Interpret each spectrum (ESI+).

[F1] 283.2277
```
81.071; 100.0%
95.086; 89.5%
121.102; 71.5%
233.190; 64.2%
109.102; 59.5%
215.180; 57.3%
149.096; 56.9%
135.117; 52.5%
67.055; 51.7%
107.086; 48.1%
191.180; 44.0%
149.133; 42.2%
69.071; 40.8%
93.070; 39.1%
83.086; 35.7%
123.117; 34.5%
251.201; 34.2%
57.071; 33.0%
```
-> The ion is C17H31O3+. RT = 11.3 min

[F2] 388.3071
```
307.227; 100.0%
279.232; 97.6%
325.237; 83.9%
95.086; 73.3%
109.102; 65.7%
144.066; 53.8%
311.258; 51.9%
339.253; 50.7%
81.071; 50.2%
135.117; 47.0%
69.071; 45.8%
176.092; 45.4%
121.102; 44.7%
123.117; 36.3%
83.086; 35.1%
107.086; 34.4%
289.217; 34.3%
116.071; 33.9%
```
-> The ion is C21H42NO5+. RT = 11.3 min

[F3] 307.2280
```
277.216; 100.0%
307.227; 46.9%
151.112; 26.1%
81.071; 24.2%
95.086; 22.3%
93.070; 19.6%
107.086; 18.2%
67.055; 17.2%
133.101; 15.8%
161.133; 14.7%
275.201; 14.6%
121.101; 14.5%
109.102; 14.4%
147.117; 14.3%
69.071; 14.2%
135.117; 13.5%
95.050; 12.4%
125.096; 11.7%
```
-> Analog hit: FA 18:3;O | [M+H]+ | delta +12.0000 | +C. That gives C19H30O3 ([M+H]+). The formula is firmer than the structure. Possibly an in-source product of F2. RT = 11.3 min

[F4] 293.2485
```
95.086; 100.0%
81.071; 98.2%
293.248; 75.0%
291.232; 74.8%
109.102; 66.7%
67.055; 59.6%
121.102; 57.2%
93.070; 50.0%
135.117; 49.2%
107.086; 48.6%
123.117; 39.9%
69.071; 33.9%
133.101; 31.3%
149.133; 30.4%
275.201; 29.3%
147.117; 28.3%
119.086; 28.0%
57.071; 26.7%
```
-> The ion is C19H33O2+. Likely class: Fatty Acyls. RT = 11.3 min

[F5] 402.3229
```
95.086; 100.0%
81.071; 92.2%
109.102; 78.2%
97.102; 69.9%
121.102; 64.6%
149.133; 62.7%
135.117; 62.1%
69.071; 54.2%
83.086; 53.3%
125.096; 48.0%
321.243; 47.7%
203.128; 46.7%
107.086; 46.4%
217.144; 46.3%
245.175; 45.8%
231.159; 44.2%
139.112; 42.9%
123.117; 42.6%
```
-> Ion C22H44NO5+, likely [M+NH4]+ of C22H40O5; structure open. Likely class: Fatty Acyls. RT = 11.3 min

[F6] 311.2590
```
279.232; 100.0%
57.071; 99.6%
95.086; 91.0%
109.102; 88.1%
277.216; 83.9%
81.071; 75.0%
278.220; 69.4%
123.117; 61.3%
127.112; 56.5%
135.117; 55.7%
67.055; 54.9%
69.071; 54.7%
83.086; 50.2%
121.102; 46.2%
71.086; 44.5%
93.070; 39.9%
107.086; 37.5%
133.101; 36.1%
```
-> The ion is C19H35O3+. RT = 11.3 min

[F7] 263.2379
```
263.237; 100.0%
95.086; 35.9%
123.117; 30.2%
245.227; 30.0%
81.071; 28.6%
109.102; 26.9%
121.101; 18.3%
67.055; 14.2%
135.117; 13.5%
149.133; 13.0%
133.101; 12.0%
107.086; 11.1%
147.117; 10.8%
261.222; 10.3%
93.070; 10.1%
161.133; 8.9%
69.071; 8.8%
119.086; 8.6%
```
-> The ion is C18H31O+. Likely class: Fatty Acyls. RT = 11.3 min

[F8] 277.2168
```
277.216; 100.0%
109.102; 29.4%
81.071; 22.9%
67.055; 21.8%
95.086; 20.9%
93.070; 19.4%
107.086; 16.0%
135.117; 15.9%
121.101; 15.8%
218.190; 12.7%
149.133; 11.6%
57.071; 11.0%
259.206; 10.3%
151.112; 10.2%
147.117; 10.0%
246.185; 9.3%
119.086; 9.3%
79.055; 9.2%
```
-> The ion is C18H29O2+. Possibly formed in the source. Co-elutes with F3, which gives this ion as a fragment: possibly formed in the source. RT = 11.3 min

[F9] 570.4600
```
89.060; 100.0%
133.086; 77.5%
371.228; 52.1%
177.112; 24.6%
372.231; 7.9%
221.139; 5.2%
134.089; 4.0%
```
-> Ion C29H64NO9+, likely [M+NH4]+ of C29H60O9; structure open. Likely class: Organooxygen compounds. RT = 11.3 min.
Chance of each structure for C29H60O9 [M+NH4]+: CCCCCCCCCCCC(C)OCCOCCOCCOCCOCCOCCOCCOCCO 26%; CCCCCCCCCCCCCOCCOCCOCCOCCOCCOCCOCCOCCO 14%; CCCCCCCCCCC(CC)OCCOCCOCCOCCOCCOCCOCCOCCO (in silico) 4%; CCCCCCC(CCCCCC)OCCOCCOCCOCCOCCOCCOCCOCCO (in silico) 3%; not listed 53%

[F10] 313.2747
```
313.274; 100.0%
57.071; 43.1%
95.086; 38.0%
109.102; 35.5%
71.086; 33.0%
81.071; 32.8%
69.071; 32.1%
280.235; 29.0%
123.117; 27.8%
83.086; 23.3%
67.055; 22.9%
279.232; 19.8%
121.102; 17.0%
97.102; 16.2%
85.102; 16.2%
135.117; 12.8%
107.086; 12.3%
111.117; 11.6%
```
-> The ion is C19H37O3+. Likely class: Glycerolipids. RT = 11.3 min

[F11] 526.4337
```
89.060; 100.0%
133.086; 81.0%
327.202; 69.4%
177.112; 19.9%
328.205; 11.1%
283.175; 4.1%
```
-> Ion C27H60NO8+, likely [M+NH4]+ of C27H56O8; structure open. Likely class: Organooxygen compounds. RT = 11.3 min.
Chance of each structure for C27H56O8 [M+NH4]+: CCCCCCCCCCCCCOCCOCCOCCOCCOCCOCCOCCO 19%; CCCCCCCCCCCC(C)OCCOCCOCCOCCOCCOCCOCCO (in silico) 10%; not listed 71%

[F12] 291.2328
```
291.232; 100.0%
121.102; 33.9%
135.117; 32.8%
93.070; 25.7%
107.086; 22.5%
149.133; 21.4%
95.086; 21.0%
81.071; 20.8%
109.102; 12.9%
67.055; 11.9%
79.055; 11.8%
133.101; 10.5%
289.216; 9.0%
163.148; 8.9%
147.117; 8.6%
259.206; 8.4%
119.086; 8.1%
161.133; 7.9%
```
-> The ion is C19H31O2+. RT = 11.3 min

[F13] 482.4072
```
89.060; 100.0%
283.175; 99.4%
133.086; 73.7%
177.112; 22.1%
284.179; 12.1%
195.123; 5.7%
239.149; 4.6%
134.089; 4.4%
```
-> Ion C25H56NO7+, likely [M+NH4]+ of C25H52O7; structure open. Likely class: Organooxygen compounds. RT = 11.3 min.
Chance of each structure for C25H52O7 [M+NH4]+: CCCCCCCCCCCCCOCCOCCOCCOCCOCCOCCO 28%; CCCCCCCCCCCC(C)OCCOCCOCCOCCOCCOCCO (in silico) 6%; not listed 66%

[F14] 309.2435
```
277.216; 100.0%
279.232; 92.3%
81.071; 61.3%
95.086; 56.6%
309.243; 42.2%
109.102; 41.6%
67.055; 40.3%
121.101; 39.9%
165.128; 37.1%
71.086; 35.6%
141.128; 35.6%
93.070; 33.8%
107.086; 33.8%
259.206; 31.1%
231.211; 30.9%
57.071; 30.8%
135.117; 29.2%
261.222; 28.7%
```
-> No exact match. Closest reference: FA 18:1;O methyl ester ([M+H-H2O]+ 295.2632), shifted by +13.9793 (+O -H2). That gives C19H33O3+. The scaffold is a hypothesis. RT = 11.4 min

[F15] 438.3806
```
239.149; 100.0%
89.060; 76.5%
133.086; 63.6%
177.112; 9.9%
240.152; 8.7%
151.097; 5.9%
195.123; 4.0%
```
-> Ion C23H52NO6+, likely [M+NH4]+ of C23H48O6; structure open. Likely class: Organooxygen compounds. RT = 11.4 min.
Chance of each structure for C23H48O6 [M+NH4]+: 2-[2-[2-[2-(2-tridecoxyethoxy)ethoxy]ethoxy]ethoxy]ethanol, CCCCCCCCCCCCCOCCOCCOCCOCCOCCO 22%; CCCCCCCCCCCC(C)OCCOCCOCCOCCOCCO (in silico) 5%; not listed 73%

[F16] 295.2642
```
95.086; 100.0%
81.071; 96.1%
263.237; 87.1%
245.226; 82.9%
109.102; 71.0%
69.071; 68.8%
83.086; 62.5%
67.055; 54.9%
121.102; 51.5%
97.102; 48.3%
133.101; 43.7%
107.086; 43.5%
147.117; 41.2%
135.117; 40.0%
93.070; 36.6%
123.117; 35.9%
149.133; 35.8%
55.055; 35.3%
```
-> The ion is C19H35O2+. RT = 11.4 min

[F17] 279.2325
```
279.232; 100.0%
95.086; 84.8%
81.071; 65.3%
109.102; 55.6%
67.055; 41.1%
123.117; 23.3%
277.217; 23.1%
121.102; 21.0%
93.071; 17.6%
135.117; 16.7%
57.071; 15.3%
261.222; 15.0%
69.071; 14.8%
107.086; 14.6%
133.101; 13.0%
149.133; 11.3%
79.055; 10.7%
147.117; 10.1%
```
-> The ion is C18H31O2+. Likely class: Fatty Acyls. Possibly an in-source product of F14. RT = 11.4 min

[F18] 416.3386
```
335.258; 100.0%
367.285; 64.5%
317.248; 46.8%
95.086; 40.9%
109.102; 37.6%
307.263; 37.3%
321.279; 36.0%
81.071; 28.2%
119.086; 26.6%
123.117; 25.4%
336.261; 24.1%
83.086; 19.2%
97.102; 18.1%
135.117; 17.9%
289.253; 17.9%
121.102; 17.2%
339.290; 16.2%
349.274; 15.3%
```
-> Ion C23H46NO5+, likely [M+NH4]+ of C23H42O5; structure open. RT = 11.4 min

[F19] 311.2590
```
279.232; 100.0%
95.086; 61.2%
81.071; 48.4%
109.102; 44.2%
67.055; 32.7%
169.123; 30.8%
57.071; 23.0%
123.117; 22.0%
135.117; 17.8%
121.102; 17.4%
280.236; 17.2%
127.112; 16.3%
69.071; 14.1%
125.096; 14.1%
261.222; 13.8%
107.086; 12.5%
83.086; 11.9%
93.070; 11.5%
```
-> The ion is C19H35O3+. Likely class: Fatty Acyls. RT = 11.4 min

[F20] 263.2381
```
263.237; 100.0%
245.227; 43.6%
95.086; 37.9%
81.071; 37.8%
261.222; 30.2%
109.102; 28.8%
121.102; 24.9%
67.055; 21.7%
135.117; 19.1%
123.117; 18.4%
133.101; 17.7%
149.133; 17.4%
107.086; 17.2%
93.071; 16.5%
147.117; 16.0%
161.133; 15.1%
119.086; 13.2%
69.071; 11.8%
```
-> The ion is C18H31O+. Likely class: Fatty Acyls. RT = 11.4 min

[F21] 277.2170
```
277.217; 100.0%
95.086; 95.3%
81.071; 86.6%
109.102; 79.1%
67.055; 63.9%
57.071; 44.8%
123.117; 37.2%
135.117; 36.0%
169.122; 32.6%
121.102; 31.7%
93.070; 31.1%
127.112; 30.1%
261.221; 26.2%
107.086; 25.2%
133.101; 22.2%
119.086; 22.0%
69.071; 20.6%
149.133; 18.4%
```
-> The ion is C18H29O2+. Likely class: Fatty Acyls. RT = 11.4 min

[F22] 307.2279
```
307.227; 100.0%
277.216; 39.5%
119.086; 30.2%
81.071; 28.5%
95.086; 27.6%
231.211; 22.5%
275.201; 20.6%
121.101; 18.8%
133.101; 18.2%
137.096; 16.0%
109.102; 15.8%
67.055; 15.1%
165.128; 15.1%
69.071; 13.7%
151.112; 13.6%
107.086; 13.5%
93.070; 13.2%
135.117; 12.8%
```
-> Level 3: related to FA 18:3;O, with +C (+12.0000 Da). Ion C19H31O3+, neutral C19H30O3. The link is tentative. RT = 11.4 min

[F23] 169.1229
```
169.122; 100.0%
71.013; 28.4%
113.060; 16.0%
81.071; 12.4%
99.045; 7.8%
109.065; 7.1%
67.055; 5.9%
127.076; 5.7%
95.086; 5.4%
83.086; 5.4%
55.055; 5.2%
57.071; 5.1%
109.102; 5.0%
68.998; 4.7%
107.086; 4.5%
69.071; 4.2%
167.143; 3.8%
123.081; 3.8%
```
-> The ion is C10H17O2+. RT = 11.4 min

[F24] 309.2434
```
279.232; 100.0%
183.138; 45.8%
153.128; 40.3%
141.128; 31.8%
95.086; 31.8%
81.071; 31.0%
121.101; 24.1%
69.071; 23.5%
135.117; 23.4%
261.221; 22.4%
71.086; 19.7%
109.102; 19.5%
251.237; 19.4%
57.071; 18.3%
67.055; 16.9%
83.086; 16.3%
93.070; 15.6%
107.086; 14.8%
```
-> Level 3: related to the [M+H-H2O]+ ion of 8-hydroxy-8-(3-octyloxiran-2-yl)octanoic acid, CCCCCCCCC1OC1C(O)CCCCCCC(=O)O, with +C (+12.0000 Da). Ion formula C19H33O3+. Treat the relationship as a lead only. RT = 11.5 min

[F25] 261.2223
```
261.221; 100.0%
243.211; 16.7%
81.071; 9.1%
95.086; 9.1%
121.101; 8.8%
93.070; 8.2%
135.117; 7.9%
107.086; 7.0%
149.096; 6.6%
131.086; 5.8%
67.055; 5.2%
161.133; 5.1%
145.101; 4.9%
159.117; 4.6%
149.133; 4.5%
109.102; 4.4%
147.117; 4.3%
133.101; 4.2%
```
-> The ion is C18H29O+. Likely class: Fatty Acyls. RT = 11.5 min

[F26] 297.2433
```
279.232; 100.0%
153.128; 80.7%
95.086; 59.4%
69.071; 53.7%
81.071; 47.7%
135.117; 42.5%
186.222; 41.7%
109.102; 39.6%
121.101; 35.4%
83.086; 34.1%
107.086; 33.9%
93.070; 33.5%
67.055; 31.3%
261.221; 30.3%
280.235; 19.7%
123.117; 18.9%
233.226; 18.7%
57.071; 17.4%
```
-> The ion is C18H33O3+. Likely class: Fatty Acyls. RT = 11.5 min

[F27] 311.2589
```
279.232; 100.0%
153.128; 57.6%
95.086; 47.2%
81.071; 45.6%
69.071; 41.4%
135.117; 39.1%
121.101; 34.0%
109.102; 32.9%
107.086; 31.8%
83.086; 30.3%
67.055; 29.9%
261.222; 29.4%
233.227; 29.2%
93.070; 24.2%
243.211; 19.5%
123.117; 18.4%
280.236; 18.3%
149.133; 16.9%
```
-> The ion is C19H35O3+. RT = 11.5 min

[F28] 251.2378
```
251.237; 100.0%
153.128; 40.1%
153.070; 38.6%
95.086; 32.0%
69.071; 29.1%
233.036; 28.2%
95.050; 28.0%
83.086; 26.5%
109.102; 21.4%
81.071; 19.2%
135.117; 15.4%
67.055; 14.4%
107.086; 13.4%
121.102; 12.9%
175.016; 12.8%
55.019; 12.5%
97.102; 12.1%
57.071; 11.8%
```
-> The ion is C17H31O+. May be an in-source fragment of F24. RT = 11.5 min

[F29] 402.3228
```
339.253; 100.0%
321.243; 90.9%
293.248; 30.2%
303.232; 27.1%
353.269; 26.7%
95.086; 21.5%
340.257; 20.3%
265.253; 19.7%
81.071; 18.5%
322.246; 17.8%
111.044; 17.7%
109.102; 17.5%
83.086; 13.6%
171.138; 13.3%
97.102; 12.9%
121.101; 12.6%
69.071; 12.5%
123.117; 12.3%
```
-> Ion C22H44NO5+, likely [M+NH4]+ of C22H40O5; structure open. RT = 11.5 min

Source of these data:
Listed for the study as a whole: Synechococcus, environmental samples
Instrument: Q Exactive HF-X
Preparation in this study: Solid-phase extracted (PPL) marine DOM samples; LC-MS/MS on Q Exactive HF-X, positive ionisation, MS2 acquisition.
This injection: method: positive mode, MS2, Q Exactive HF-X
Study: DOM Interlab-LCMS 2021 - lab 18
